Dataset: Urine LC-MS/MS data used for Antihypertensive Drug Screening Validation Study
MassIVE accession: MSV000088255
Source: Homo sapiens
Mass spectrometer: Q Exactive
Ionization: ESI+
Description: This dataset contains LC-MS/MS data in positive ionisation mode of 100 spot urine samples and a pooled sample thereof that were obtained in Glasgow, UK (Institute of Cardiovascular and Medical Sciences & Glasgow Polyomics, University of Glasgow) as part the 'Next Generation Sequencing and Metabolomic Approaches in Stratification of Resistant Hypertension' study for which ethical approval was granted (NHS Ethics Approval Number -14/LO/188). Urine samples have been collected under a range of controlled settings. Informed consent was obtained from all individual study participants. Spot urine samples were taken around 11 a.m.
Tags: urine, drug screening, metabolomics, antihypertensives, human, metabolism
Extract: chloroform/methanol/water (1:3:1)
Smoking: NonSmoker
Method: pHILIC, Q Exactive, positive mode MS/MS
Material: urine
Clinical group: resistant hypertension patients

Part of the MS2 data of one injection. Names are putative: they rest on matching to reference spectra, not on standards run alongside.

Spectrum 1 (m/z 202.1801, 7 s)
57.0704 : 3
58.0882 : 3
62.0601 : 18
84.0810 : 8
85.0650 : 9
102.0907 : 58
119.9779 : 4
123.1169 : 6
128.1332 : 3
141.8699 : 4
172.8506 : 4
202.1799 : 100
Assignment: Putatively 4-Hydroxy-1-(2-hydroxyethyl)-2,2,6,6-tetramethylpiperidine (C11H23NO2, [M+H]+): CC1(C)CC(O)CC(C)(C)N1CCO.
Peaks: 57.0704 C4H9+ (loss of C7H15NO2); 62.0601 C2H8NO+ (loss of C9H16O); 84.0810 C5H10N+ tetrahydropyridinium (piperidine type); 85.0650 C5H9O+ (loss of C6H15NO); 102.0907 C5H12NO+ (loss of C6H12O); 123.1169 C9H15+ (loss of C2H9NO2); 202.1799 C11H24NO2+ (precursor)

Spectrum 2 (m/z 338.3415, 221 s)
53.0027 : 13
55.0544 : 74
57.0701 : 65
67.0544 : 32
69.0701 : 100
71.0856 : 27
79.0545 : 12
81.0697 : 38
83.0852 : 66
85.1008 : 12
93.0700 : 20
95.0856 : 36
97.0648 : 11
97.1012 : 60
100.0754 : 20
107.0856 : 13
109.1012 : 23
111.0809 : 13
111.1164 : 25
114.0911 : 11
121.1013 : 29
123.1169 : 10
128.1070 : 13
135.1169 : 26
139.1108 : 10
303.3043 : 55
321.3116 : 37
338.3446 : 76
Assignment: FA 22:1 amide, C22H43NO, [M+H]+ (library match).
Peaks: 55.0544 C4H7+; 57.0701 C4H9+; 67.0544 C5H7+; 69.0701 C5H9+; 71.0856 C5H11+; 79.0545 C6H7+; 81.0697 C6H9+; 83.0852 C6H11+; 85.1008 C6H13+; 93.0700 C7H9+; 95.0856 C7H11+; 97.0648 C6H9O+; 97.1012 C7H13+; 100.0754 C5H10NO+; 107.0856 C8H11+; 109.1012 C8H13+; 111.0809 C7H11O+; 111.1164 C8H15+; 114.0911 C6H12NO+; 121.1013 C9H13+; 123.1169 C9H15+; 128.1070 C7H14NO+; 135.1169 C10H15+; 139.1108 C9H15O+ (loss of C13H29N); 303.3043 C22H39+ (loss of H2O + NH3); 338.3446 C22H44NO+ (precursor)

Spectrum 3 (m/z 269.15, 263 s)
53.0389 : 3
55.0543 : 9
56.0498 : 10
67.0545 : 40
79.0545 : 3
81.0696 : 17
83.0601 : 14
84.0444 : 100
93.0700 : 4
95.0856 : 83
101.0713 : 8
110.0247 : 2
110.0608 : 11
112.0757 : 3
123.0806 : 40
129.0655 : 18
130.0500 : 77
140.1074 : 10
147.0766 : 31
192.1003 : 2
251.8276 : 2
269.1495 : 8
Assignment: Not annotated.

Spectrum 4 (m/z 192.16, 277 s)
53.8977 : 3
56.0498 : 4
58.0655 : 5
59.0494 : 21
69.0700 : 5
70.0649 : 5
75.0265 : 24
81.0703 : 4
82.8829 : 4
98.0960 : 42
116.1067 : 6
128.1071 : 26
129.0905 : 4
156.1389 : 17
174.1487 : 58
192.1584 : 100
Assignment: Tentative: Triisopropanolamine (C9H21NO3, [M+H]+), CC(O)CN(CC(C)O)CC(C)O, or a close isomer.
Peaks: 59.0494 C3H7O+ (loss of C6H15NO2); 81.0703 C6H9+ (loss of C3H13NO3); 98.0960 C6H12N+ (loss of C3H10O3); 116.1067 C6H14NO+ (loss of C3H8O2); 156.1389 C9H18NO+ (loss of 2 H2O); 174.1487 C9H20NO2+ (loss of H2O); 192.1584 C9H22NO3+ (precursor)

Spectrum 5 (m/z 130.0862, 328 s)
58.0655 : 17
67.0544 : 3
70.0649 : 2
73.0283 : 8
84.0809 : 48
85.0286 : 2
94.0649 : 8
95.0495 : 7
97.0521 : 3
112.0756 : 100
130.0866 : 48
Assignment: Tentative: N,N-Dimethylacetoacetamide (C6H11NO2, [M+H]+), CC(=O)CC(=O)N(C)C, or a close isomer.
Peaks: 70.0649 C4H8N+ (loss of C2H4O2); 84.0809 C5H10N+ (loss of CH2O2); 85.0286 C4H5O2+ (loss of C2H7N); 112.0756 C6H10NO+ (loss of H2O); 130.0866 C6H12NO2+ (precursor)

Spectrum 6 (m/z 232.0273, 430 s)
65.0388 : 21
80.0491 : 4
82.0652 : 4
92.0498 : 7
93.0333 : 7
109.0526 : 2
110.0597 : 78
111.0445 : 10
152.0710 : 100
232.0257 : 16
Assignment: Level 2: Paracetamol sulfate | C8H9NO5S | [M+H]+ | CC(=O)Nc1ccc(OS(=O)(=O)O)cc1.
Peaks: 65.0388 C5H5+ (loss of C3H5NO5S); 82.0652 C5H8N+ (loss of C3H2O5S); 92.0498 C6H6N+ (loss of C2H4O5S); 93.0333 C6H5O+ (loss of C2H5NO4S); 110.0597 C6H8NO+ (loss of C2H2O4S); 111.0445 C6H7O2+ (loss of C2H3NO3S); 152.0710 C8H10NO2+ from *Oc1ccc(NC(C)=O)cc1; 232.0257 C8H10NO5S+ (precursor)

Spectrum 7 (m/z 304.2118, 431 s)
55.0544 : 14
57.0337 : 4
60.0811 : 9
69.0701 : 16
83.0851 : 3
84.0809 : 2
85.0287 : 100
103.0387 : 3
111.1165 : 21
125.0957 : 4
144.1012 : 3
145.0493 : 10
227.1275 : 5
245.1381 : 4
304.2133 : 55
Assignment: Lipid: CAR 8:0;O (C15H29NO5, [M+H]+).
Peaks: 55.0544 C4H7+; 57.0337 C3H5O+; 60.0811 C3H10N+; 69.0701 C5H9+; 85.0287 C4H5O2+; 111.1165 C8H15+ (loss of C7H15NO5); 125.0957 C8H13O+ (loss of C7H17NO4); 145.0493 C6H9O4+ (loss of C9H21NO); 227.1275 C12H19O4+ (loss of C3H11NO); 245.1381 C12H21O5+ (loss of C3H9N); 304.2133 C15H30NO5+ (precursor)

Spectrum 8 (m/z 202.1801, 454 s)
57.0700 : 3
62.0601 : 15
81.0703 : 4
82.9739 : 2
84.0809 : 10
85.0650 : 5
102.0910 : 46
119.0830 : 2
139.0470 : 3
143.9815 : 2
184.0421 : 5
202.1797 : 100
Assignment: C11H23NO2, seen as [M+H]+. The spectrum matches 4-Hydroxy-1-(2-hydroxyethyl)-2,2,6,6-tetramethylpiperidine, CC1(C)CC(O)CC(C)(C)N1CCO (MSI level 2).
Peaks: 57.0700 C4H9+ (loss of C7H15NO2); 62.0601 C2H8NO+ (loss of C9H16O); 81.0703 C6H9+ (loss of C5H15NO2); 84.0809 C5H10N+ tetrahydropyridinium (piperidine type); 85.0650 C5H9O+ (loss of C6H15NO); 102.0910 C5H12NO+ (loss of C6H12O); 202.1797 C11H24NO2+ (precursor)

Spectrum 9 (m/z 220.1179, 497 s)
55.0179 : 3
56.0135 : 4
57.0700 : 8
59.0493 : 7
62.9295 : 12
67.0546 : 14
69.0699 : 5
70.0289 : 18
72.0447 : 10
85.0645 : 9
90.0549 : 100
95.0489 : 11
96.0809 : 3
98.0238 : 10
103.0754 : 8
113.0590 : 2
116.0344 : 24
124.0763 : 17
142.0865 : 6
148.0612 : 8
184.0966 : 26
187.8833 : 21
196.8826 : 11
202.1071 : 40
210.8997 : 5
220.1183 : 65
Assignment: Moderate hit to pantothenic acid, CC(C)(CO)C(O)C(=O)NCCC(=O)O; C9H17NO5 as [M+H]+. The formula is firmer than the structure.
Peaks: 55.0179 C3H3O+ (loss of C6H15NO4); 57.0700 C4H9+ (loss of C5H9NO5); 59.0493 C3H7O+ (loss of C6H11NO4); 67.0546 C5H7+ (loss of C4H11NO5); 69.0699 C5H9+ (loss of C4H9NO5); 70.0289 C3H4NO+ (loss of C6H14O4); 72.0447 C3H6NO+ (loss of C6H12O4); 85.0645 C5H9O+ (loss of C4H9NO4); 90.0549 C3H8NO2+ (loss of C6H10O3); 95.0489 C6H7O+ (loss of C3H11NO4); 96.0809 C6H10N+ (loss of C3H8O5); 98.0238 C4H4NO2+ (loss of C5H14O3); 103.0754 C5H11O2+ (loss of C4H7NO3); 113.0590 C6H9O2+ (loss of C3H9NO3); 116.0344 C4H6NO3+ (loss of C5H12O2); 124.0763 C7H10NO+ (loss of C2H8O4); 142.0865 C7H12NO2+ (loss of C2H6O3); 184.0966 C9H14NO3+ (loss of 2 H2O); 202.1071 C9H16NO4+ (loss of H2O); 220.1183 C9H18NO5+ (precursor)

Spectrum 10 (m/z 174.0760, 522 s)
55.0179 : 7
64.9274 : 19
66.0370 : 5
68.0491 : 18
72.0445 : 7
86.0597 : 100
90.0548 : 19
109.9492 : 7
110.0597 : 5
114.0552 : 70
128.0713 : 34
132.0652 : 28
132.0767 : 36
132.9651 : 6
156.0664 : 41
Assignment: Level 3: C7H11NO4 | [M+H]+ | Oxaceprol or isomer | CC(=O)N1CC(O)CC1C(=O)O.
Peaks: 68.0491 C4H6N+ (loss of C3H6O4); 86.0597 C4H8NO+ (loss of C3H4O3); 114.0552 C5H8NO2+ (loss of C2H4O2); 128.0713 C6H10NO2+ (loss of CH2O2); 132.0652 C5H10NO3+ (loss of C2H2O); 156.0664 C7H10NO3+ (loss of H2O)

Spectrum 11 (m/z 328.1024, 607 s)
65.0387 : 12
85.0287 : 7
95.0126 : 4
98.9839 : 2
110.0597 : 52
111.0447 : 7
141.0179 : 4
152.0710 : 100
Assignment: Neutral formula C14H17NO8 ([M+H]+); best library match Acetaminophen glucuronide, SMILES CC(=O)Nc1ccc(OC2OC(C(=O)O)C(O)C(O)C2O)cc1. A positional isomer or stereoisomer could give the same spectrum.
Peaks: 65.0387 C5H5+; 85.0287 C4H5O2+; 95.0126 C5H3O2+; 110.0597 C6H8NO+; 141.0179 C6H5O4+ (loss of C8H13NO4); 152.0710 C8H10NO2+ (loss of C6H8O6)
